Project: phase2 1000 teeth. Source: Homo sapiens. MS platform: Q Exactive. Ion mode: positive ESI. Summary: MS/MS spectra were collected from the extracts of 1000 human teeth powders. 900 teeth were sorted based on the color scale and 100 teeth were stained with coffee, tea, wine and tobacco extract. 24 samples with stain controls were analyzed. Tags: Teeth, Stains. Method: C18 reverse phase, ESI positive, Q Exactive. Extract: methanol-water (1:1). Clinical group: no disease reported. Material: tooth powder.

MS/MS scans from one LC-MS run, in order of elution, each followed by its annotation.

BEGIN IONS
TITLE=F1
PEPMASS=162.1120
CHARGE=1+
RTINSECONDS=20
162.1121 999 C7H16NO3+ (precursor)
103.0387 215 C4H7O3+ (loss of C3H9N)
112.0866 192
130.0972 73
144.1127 70
102.0911 63 C5H12NO+ (loss of C2H4O2)
85.0283 43 C4H5O2+ (loss of C3H11NO)
85.0647 42 C5H9O+ (loss of C2H7NO2)
100.0754 14 C5H10NO+ (loss of C2H6O2)
116.0704 12 C5H10NO2+ (loss of C2H6O)
144.0034 11
98.0596 10 C5H8NO+ (loss of C2H8O2)
103.0633 10
144.0654 9
86.0598 9
84.9596 8
END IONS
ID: Ion formula C7H16NO3+; adduct and structure open.

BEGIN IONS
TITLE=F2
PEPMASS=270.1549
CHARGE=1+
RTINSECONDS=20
270.1552 999 C11H20N5O3+ (precursor)
211.1071 750 C10H15N2O3+ (loss of CH5N3)
210.1232 199 C10H16N3O2+ (loss of CH4N2O)
183.1124 46 C9H15N2O2+ (loss of C2H5N3O)
253.1289 43 C11H17N4O3+ (loss of NH3)
165.1018 41 C9H13N2O+
141.0654 23
END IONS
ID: Ion C11H20N5O3+, likely [M+H]+ of C11H19N5O3; structure open.

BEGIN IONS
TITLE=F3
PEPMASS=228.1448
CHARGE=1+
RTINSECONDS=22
169.0968 999 C8H13N2O2+ (loss of CH5N3)
228.1454 963 C9H18N5O2+ (precursor)
141.1019 242 C7H13N2O+ (loss of C2H5N3O)
211.1187 177 C9H15N4O2+ (loss of NH3)
211.1434 94
183.1487 83
168.1129 60 C8H14N3O+ (loss of CH4N2O)
98.0598 51 C5H8NO+
169.1330 35
84.0807 31
END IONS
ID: Ion C9H18N5O2+, likely [M+H]+ of C9H17N5O2; structure open.
Ranked candidates for C9H17N5O2 [M+H]+: 0.13 CC1NC(=O)C(CCCNC(=N)N)NC1=O (in silico); 0.87 not listed

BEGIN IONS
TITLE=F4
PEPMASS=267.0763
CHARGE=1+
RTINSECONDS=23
267.0768 999 C10H16N2NaO3S+ (precursor)
203.0785 519 C9H12N2NaO2+ (loss of CH4OS)
176.0554 39
110.0712 25
115.0864 18
130.0971 17
86.0962 16
END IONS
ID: Ion C10H16N2NaO3S+, likely [M+Na]+ of C10H16N2O3S; structure open. Class: Carboxylic acids and derivatives. This ion alone may not settle the call.

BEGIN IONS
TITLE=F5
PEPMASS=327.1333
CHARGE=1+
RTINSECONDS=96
136.0755 999 C8H10NO+
327.1335 291 C18H19N2O4+ (precursor)
107.0490 256 C7H7O+
299.0680 158
221.0919 148 C11H13N2O3+
299.1386 134 C17H19N2O3+ (loss of CO)
254.1172 80 C16H16NO2+ (loss of C2H3NO2)
169.1334 57
211.1442 50
86.0964 47 C5H12N+
197.1283 44
183.1485 43
214.1549 35
119.0492 34
193.0969 34
114.0423 30
END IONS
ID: Ion formula C18H19N2O4+; adduct and structure open.

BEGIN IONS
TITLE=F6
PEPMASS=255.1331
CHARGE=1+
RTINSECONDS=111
88.0392 999 C3H6NO2+
144.1017 669 C7H14NO2+
209.1282 416 C11H17N2O2+ (loss of CH2O2)
98.0599 308 C5H8NO+
98.0963 284 C6H12N+
96.0442 128 C5H6NO+
86.0964 91 C5H12N+
181.1332 60 C10H17N2O+ (loss of C2H2O3)
132.1017 46 C6H14NO2+
255.1321 44 C12H19N2O4+ (precursor)
84.0444 32
END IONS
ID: Ion C12H19N2O4+, likely [M+H]+ of C12H18N2O4; structure open.

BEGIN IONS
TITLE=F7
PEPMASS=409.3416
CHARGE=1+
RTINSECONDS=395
279.2676 999 C19H35O+
335.2924 147 C22H39O2+ (loss of C2H6N2O)
97.1010 141 C7H13+
81.0699 135 C6H9+
392.3145 117 C24H42NO3+ (loss of NH3)
154.0863 63 C8H12NO2+
109.1010 59 C8H13+
95.0853 58 C7H11+
364.3211 48 C23H42NO2+ (loss of CH3NO)
83.0854 48 C6H11+
135.1168 37
261.2579 33
237.9508 32
END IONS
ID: Ion formula C24H45N2O3+; adduct and structure open.

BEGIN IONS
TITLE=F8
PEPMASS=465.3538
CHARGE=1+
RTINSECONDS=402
465.3543 999 C26H50NaO5+ (precursor)
267.1923 443 C14H28NaO3+
239.1613 419 C12H24NaO3+
80.9479 28
95.0851 18 C7H11+
91.9111 15
137.1318 14
409.0816 14
295.2217 14
109.1006 14
END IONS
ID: Ion formula C26H50NaO5+; adduct and structure open.

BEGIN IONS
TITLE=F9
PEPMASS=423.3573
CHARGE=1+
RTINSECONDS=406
293.2830 999 C20H37O+
275.2727 716 C20H35+
97.1011 586 C7H13+
349.3099 584 C23H41O2+ (loss of C2H6N2O)
378.3362 536 C24H44NO2+ (loss of CH3NO)
95.0854 514 C7H11+
83.0855 486 C6H11+
406.3310 467 C25H44NO3+ (loss of NH3)
109.1011 418 C8H13+
81.0699 371 C6H9+
111.1166 305 C8H15+
135.1166 282 C10H15+
123.1166 278 C9H15+
154.0860 247 C8H12NO2+
149.1324 231 C11H17+
121.1010 150 C9H13+
137.1323 139 C10H17+
235.2416 130 C17H31+
85.1012 119 C6H13+
163.1480 113 C12H19+
107.0854 113 C8H11+
75.0554 103 C2H7N2O+
93.0698 92 C7H9+
125.1324 87 C9H17+
151.1476 80 C11H19+
165.1634 66 C12H21+
179.1791 64 C13H23+
177.1635 63 C13H21+
193.1946 61 C14H25+
205.1949 59 C15H25+
221.2263 55 C16H29+
139.0749 54 C8H11O2+
219.2103 51 C16H27+
97.0646 47 C6H9O+
191.1790 46 C14H23+
207.2104 46 C15H27+
END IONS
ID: Level 4: C25H46N2O3 | [M+H]+.

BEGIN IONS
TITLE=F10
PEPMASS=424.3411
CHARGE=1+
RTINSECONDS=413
293.2829 999 C20H37O+
424.3433 718 C25H46NO4+ (precursor)
349.3096 684 C23H41O2+ (loss of C2H5NO2)
275.2728 629 C20H35+
97.1010 450 C7H13+
109.1009 354 C8H13+
83.0854 349 C6H11+
95.0854 327 C7H11+
81.0698 277 C6H9+
135.1164 245 C10H15+
111.1167 245 C8H15+
123.1166 231 C9H15+
149.1322 173 C11H17+
406.3306 124 C25H44NO3+ (loss of H2O)
121.1008 122 C9H13+
137.1321 115 C10H17+
235.2415 99 C17H31+
163.1479 92 C12H19+
378.3356 92 C24H44NO2+ (loss of CH2O2)
85.1012 86 C6H13+
107.0852 81 C8H11+
76.0394 81 C2H6NO2+
179.1787 72 C13H23+
165.1633 47 C12H21+
139.0755 45 C8H11O2+
205.1943 43 C15H25+
193.1948 38
93.0698 38
219.2113 37
158.0444 37
367.3168 36
221.2262 33
125.1321 33
176.0562 33
151.1483 31
191.1785 31
END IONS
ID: Ion formula C25H46NO4+; adduct and structure open.
